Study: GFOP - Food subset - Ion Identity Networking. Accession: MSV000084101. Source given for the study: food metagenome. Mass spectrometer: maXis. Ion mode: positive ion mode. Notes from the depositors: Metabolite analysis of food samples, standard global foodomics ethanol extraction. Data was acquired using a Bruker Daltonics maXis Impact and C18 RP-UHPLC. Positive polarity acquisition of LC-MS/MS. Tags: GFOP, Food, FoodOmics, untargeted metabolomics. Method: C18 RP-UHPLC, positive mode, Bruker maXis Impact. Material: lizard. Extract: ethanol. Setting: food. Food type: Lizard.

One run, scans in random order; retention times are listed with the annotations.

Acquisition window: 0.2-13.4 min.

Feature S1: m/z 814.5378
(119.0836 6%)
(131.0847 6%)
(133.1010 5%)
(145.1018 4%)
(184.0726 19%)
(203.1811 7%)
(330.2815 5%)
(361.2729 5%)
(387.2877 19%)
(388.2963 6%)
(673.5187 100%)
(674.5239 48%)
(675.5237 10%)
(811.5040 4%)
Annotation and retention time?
Composition C47H77NO8P+; not identified further. Observed at 624 s.
Peak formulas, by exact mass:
- m/z 131.0847 C10H11+
- m/z 133.1010 C10H13+
- m/z 184.0726 C5H15NO4P+
- m/z 361.2729 C23H37O3+
- m/z 387.2877 C25H39O3+
- m/z 388.2963 C21H43NO3P+
- m/z 673.5187 C45H69O4+ loss of C2H8NO4P

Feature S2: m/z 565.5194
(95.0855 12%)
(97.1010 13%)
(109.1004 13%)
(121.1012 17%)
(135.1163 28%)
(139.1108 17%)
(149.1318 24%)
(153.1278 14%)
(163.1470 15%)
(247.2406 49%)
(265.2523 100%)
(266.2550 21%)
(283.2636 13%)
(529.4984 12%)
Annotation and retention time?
Composition C36H69O4+; not identified further. Class: Fatty Acyls. Observed at 542 s.
Peak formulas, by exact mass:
- m/z 95.0855 C7H11+
- m/z 97.1010 C7H13+
- m/z 109.1004 C8H13+
- m/z 121.1012 C9H13+
- m/z 135.1163 C10H15+
- m/z 139.1108 C9H15O+
- m/z 149.1318 C11H17+
- m/z 153.1278 C10H17O+
- m/z 163.1470 C12H19+
- m/z 247.2406 C18H31+
- m/z 265.2523 C18H33O+
- m/z 529.4984 C36H65O2+ loss of 2 H2O

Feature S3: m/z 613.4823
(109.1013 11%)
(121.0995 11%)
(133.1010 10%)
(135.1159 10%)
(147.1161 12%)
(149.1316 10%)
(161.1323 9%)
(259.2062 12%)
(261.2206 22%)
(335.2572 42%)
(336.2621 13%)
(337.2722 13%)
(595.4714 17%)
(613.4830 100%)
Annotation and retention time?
Likely formula C39H64O5 ([M+H]+, ion C39H65O5+). Observed at 574 s.
Peak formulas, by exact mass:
- m/z 109.1013 C8H13+
- m/z 133.1010 C10H13+
- m/z 135.1159 C10H15+
- m/z 147.1161 C11H15+
- m/z 149.1316 C11H17+
- m/z 161.1323 C12H17+
- m/z 261.2206 C18H29O+
- m/z 335.2572 C21H35O3+
- m/z 337.2722 C21H37O3+
- m/z 595.4714 C39H63O4+ loss of H2O
- m/z 613.4830 C39H65O5+ (precursor)

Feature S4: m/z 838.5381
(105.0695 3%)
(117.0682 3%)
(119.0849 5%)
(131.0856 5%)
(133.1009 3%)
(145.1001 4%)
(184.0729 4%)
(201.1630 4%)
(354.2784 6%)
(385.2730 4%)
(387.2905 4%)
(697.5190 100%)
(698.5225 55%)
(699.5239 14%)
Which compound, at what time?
Fragments are those of a phosphatidylethanolamine. Mass fits PE 44:11, C49H76NO8P, as [M+H]+. Observed at 610 s.
Peak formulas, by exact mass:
- m/z 119.0849 C9H11+
- m/z 131.0856 C10H11+
- m/z 145.1001 C11H13+
- m/z 201.1630 C15H21+
- m/z 354.2784 C24H36NO+
- m/z 385.2730 C25H37O3+
- m/z 697.5190 C47H69O4+ loss of C2H8NO4P

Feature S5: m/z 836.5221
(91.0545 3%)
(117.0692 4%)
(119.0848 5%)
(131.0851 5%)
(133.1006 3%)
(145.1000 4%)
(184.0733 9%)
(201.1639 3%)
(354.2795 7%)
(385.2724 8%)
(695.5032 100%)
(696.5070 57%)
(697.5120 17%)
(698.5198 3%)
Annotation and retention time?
Composition C49H75NO8P+; not identified further. Class: Glycerophospholipids. Observed at 597 s.
Peak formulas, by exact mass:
- m/z 119.0848 C9H11+
- m/z 131.0851 C10H11+
- m/z 145.1000 C11H13+
- m/z 184.0733 C5H15NO4P+
- m/z 354.2795 C24H36NO+
- m/z 385.2724 C25H37O3+
- m/z 695.5032 C47H67O4+ loss of C2H8NO4P

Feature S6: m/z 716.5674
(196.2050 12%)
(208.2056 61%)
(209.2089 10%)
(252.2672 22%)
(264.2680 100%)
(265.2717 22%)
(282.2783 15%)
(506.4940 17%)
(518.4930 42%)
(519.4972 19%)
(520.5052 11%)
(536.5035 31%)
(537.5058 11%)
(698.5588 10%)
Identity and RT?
Likely formula C40H77NO9 ([M+H]+, ion C40H78NO9+). Observed at 617 s.
Peak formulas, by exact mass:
- m/z 196.2050 C13H26N+
- m/z 208.2056 C14H26N+
- m/z 252.2672 C17H34N+
- m/z 264.2680 C18H34N+
- m/z 282.2783 C18H36NO+
- m/z 518.4930 C34H64NO2+ loss of C6H14O7
- m/z 520.5052 C34H66NO2+ loss of C6H12O7
- m/z 536.5035 C34H66NO3+ loss of C6H12O6

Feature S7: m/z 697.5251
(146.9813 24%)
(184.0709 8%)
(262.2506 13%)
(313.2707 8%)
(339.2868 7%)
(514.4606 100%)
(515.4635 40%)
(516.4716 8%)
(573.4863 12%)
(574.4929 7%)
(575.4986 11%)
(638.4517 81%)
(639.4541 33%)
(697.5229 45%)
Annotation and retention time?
Lipid SM 32:1;O2 (C37H75N2O6P, [M+Na]+); chains and positions are not fixed. Observed at 596 s.
Peak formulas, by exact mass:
- m/z 146.9813 C2H5NaO4P+
- m/z 262.2506 C16H33NNa+
- m/z 514.4606 C34H60NO2+ loss of C3H15NNaO4P
- m/z 516.4716 C32H63NNaO2+ loss of C5H12NO4P
- m/z 574.4929 C33H69NO4P+ loss of C4H6NNaO2
- m/z 638.4517 C34H66NNaO6P+ loss of C3H9N
- m/z 697.5229 C37H75N2NaO6P+ (precursor)

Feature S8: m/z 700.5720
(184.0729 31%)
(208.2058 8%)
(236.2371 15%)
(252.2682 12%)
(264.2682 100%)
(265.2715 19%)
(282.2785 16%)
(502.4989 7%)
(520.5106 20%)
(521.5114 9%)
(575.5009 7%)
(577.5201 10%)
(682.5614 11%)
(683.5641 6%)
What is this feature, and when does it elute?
Level 3: HexCer 18:1;O2/16:0 | C40H77NO8 | [M+H]+. Double-bond positions are not determined. Observed at 625 s.
Peak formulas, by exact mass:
- m/z 208.2058 C14H26N+
- m/z 236.2371 C16H30N+
- m/z 252.2682 C17H34N+
- m/z 264.2682 C18H34N+
- m/z 282.2785 C18H36NO+
- m/z 502.4989 C34H64NO+ loss of C6H14O7
- m/z 575.5009 C37H67O4+ loss of C3H11NO4
- m/z 682.5614 C40H76NO7+ loss of H2O

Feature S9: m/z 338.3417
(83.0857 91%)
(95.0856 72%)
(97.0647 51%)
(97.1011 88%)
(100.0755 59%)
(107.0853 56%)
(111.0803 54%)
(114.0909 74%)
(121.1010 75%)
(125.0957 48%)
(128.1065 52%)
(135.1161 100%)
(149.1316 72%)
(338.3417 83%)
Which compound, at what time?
Composition C22H44NO+; not identified further. Class: Fatty Acyls. Observed at 584 s.
Peak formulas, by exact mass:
- m/z 83.0857 C6H11+
- m/z 95.0856 C7H11+
- m/z 97.0647 C6H9O+
- m/z 97.1011 C7H13+
- m/z 100.0755 C5H10NO+
- m/z 107.0853 C8H11+
- m/z 111.0803 C7H11O+
- m/z 114.0909 C6H12NO+
- m/z 121.1010 C9H13+
- m/z 125.0957 C8H13O+
- m/z 128.1065 C7H14NO+
- m/z 135.1161 C10H15+
- m/z 149.1316 C11H17+ loss of C11H27NO
- m/z 338.3417 C22H44NO+ (precursor)

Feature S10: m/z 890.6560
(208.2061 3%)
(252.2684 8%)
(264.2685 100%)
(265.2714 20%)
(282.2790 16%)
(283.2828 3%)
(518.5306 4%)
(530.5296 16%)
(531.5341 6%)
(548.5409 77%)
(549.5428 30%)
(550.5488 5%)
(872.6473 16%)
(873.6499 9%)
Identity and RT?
Likely formula C48H91NO13 ([M+H]+, ion C48H92NO13+). Observed at 640 s.
Peak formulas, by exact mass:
- m/z 252.2684 C17H34N+
- m/z 264.2685 C18H34N+
- m/z 282.2790 C18H36NO+
- m/z 530.5296 C36H68NO+
- m/z 548.5409 C36H70NO2+

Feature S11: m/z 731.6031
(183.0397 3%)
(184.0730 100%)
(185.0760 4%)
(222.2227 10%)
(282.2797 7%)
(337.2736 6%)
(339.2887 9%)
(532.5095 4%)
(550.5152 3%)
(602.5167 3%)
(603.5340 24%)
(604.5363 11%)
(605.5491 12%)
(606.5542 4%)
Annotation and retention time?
SM 36:1;O2, C41H83N2O6P, [M+H]+; sphingomyelin by its class-specific fragments. Observed at 629 s.
Peak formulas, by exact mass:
- m/z 184.0730 C5H15NO4P+
- m/z 337.2736 C21H37O3+
- m/z 339.2887 C21H39O3+
- m/z 532.5095 C35H66NO2+ loss of C6H18NO4P

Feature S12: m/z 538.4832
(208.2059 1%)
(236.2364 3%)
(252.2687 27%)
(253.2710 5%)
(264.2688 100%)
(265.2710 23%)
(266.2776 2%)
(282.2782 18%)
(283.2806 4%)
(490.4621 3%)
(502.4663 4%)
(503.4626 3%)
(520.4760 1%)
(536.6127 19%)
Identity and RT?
Composition C33H64NO4+; not identified further. Observed at 618 s.
Peak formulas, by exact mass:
- m/z 252.2687 C17H34N+
- m/z 264.2688 C18H34N+
- m/z 282.2782 C18H36NO+

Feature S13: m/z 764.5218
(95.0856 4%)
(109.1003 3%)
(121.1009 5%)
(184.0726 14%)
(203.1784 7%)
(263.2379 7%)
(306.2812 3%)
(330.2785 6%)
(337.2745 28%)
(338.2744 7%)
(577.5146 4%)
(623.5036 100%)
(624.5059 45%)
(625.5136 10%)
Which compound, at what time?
Composition C43H75NO8P+; not identified further. Class: Glycerophospholipids. Observed at 630 s.
Peak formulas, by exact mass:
- m/z 121.1009 C9H13+
- m/z 184.0726 C5H15NO4P+
- m/z 203.1784 C15H23+
- m/z 330.2785 C22H36NO+
- m/z 337.2745 C24H35N+•
- m/z 623.5036 C41H67O4+ loss of C2H8NO4P

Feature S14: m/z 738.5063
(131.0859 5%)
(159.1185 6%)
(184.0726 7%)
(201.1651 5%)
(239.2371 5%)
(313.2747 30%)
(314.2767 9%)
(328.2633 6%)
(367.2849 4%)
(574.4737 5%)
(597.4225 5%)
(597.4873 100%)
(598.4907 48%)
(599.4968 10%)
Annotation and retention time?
Composition C41H73NO8P+; not identified further. Observed at 635 s.
Peak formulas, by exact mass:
- m/z 131.0859 C10H11+
- m/z 184.0726 C5H15NO4P+
- m/z 239.2371 C16H31O+
- m/z 313.2747 C22H35N+•
- m/z 328.2633 C22H34NO+
- m/z 597.4873 C39H65O4+ loss of C2H8NO4P

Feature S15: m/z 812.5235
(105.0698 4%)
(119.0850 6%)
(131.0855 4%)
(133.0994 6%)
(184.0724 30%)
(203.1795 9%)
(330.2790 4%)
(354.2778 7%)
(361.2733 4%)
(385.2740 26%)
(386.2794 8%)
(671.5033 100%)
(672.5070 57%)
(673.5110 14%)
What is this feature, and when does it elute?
Composition C47H75NO8P+; not identified further. Observed at 607 s.
Peak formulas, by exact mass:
- m/z 105.0698 C8H9+
- m/z 119.0850 C9H11+
- m/z 131.0855 C10H11+
- m/z 184.0724 C5H15NO4P+
- m/z 203.1795 C15H23+
- m/z 354.2778 C24H36NO+
- m/z 361.2733 C23H37O3+
- m/z 385.2740 C25H37O3+
- m/z 671.5033 C45H67O4+ loss of C2H8NO4P

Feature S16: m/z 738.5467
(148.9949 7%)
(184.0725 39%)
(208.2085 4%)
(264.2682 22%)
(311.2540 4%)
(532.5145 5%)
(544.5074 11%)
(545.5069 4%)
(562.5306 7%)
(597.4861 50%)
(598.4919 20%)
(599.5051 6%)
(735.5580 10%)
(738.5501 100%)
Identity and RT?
[M+H]+ of PC O-34:5, C42H76NO7P (rule-based lipid annotation). Sum composition; the individual chains are not resolved. Observed at 619 s.
Peak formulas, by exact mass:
- m/z 184.0725 C5H15NO4P+
- m/z 264.2682 C18H34N+
- m/z 544.5074 C36H66NO2+ loss of C6H11O5P
- m/z 545.5069 C40H65+ loss of C2H12NO7P

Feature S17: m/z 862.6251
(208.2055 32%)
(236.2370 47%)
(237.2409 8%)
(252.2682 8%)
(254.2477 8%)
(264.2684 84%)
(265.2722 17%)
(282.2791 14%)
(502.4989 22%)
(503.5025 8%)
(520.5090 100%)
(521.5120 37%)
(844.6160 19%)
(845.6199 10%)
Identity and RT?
Level 3: C46H87NO13 | [M+H]+ | Hex2Cer 34:1;O2 or isomer. Observed at 605 s.
Peak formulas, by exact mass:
- m/z 252.2682 C17H34N+
- m/z 264.2684 C18H34N+
- m/z 282.2791 C18H36NO+
- m/z 502.4989 C34H64NO+
- m/z 520.5090 C34H66NO2+

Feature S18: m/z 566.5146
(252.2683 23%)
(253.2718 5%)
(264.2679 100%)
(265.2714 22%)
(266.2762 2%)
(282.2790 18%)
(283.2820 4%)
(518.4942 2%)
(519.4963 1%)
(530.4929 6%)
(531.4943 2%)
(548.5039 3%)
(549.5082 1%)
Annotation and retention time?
Lipid Cer 35:2;O3 (C35H67NO4, [M+H]+); chains and positions are not fixed. Observed at 648 s.
Peak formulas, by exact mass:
- m/z 252.2683 C17H34N+
- m/z 264.2679 C18H34N+
- m/z 282.2790 C18H36NO+
- m/z 530.4929 C35H64NO2+ loss of 2 H2O

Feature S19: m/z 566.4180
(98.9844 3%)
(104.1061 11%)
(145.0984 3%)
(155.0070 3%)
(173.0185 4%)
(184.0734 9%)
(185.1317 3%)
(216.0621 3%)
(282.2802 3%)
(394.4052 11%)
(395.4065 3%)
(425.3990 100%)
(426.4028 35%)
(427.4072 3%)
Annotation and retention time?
The ion is best explained as C29H61NO7P+. Observed at 577 s.
Peak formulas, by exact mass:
- m/z 104.1061 C5H14NO+
- m/z 184.0734 C5H15NO4P+
- m/z 425.3990 C27H53O3+ loss of C2H8NO4P

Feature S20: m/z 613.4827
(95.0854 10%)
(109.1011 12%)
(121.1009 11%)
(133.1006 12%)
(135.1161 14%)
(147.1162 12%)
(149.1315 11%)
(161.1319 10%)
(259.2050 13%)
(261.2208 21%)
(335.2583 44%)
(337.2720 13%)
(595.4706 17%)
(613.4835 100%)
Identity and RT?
Composition C39H65O5+; not identified further. Class: Glycerolipids. Observed at 608 s.
Peak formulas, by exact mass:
- m/z 95.0854 C7H11+
- m/z 109.1011 C8H13+
- m/z 121.1009 C9H13+
- m/z 133.1006 C10H13+
- m/z 135.1161 C10H15+
- m/z 147.1162 C11H15+
- m/z 149.1315 C11H17+
- m/z 161.1319 C12H17+
- m/z 259.2050 C18H27O+
- m/z 261.2208 C18H29O+
- m/z 335.2583 C21H35O3+
- m/z 337.2720 C21H37O3+
- m/z 595.4706 C39H63O4+ loss of H2O
- m/z 613.4835 C39H65O5+ (precursor)

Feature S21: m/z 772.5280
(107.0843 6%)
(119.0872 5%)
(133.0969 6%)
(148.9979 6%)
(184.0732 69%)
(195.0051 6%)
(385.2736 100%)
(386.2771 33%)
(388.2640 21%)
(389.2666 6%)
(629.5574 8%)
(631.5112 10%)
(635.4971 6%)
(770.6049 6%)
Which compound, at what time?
Composition C45H75NO7P+; not identified further. Class: Glycerophospholipids. Observed at 637 s.
Peak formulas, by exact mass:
- m/z 107.0843 C8H11+
- m/z 184.0732 C5H15NO4P+
- m/z 195.0051 C5H8O6P+
- m/z 385.2736 C25H37O3+
- m/z 388.2640 C27H34NO+

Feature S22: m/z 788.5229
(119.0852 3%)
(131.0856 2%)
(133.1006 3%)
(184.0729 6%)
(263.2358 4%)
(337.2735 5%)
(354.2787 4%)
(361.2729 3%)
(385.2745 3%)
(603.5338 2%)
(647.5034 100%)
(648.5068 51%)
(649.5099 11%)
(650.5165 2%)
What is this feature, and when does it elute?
Composition C45H75NO8P+; not identified further. Observed at 617 s.
Peak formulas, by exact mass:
- m/z 184.0729 C5H15NO4P+
- m/z 263.2358 C18H31O+
- m/z 337.2735 C21H37O3+
- m/z 354.2787 C24H36NO+
- m/z 647.5034 C43H67O4+ loss of C2H8NO4P

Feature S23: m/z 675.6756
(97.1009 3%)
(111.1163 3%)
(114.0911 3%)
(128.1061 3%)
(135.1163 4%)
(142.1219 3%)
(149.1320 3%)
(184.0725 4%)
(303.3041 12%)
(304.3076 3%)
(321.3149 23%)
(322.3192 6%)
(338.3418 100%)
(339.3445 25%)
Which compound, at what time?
Composition C44H87N2O2+; not identified further. Class: Fatty Acyls. Observed at 583 s.
Peak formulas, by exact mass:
- m/z 303.3041 C22H39+
- m/z 321.3149 C22H41O+
- m/z 338.3418 C22H44NO+

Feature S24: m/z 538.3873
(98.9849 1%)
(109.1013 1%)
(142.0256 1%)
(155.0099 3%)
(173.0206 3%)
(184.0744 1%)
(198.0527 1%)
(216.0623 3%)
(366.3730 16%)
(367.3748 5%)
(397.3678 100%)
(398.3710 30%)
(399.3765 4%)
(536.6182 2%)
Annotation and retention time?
[M+H]+ of LPE 22:0, C27H56NO7P (rule-based lipid annotation). The spectrum gives chain length, not branching or attachment site. Observed at 533 s.
Peak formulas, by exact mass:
- m/z 366.3730 C24H48NO+ loss of C3H9O6P
- m/z 397.3678 C25H49O3+ loss of C2H8NO4P

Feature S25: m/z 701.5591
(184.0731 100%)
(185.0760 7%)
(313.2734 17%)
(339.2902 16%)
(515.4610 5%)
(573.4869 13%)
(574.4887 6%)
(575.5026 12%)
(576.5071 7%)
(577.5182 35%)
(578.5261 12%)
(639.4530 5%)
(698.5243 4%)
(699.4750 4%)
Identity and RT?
[M+H]+ of SM 34:2;O2, C39H77N2O6P (rule-based lipid annotation). Sum composition; the individual chains are not resolved. Observed at 612 s.
Peak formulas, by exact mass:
- m/z 184.0731 C5H15NO4P+
- m/z 313.2734 C19H37O3+
- m/z 576.5071 C33H71NO4P+ loss of C6H7NO2
- m/z 578.5261 C33H73NO4P+ loss of C6H5NO2

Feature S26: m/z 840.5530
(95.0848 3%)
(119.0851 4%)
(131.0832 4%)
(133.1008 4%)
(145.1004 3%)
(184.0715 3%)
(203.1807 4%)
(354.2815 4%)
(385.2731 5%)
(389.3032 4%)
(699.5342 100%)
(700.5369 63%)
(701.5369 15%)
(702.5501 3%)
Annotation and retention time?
Level 3: PE 44:10 | C49H78NO8P | [M+H]+. Sum composition; the individual chains are not resolved. Observed at 645 s.
Peak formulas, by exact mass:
- m/z 119.0851 C9H11+
- m/z 133.1008 C10H13+
- m/z 385.2731 C25H37O3+
- m/z 389.3032 C25H41O3+
- m/z 699.5342 C47H71O4+ loss of C2H8NO4P

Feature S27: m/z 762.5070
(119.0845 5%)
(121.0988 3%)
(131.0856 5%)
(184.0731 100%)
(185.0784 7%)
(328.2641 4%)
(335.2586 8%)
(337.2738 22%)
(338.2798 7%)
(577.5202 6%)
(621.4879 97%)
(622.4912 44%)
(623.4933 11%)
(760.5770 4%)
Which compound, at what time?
Composition C43H73NO8P+; not identified further. Observed at 601 s.
Peak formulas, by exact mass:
- m/z 119.0845 C9H11+
- m/z 131.0856 C10H11+
- m/z 184.0731 C5H15NO4P+
- m/z 337.2738 C21H37O3+
- m/z 621.4879 C41H65O4+ loss of C2H8NO4P
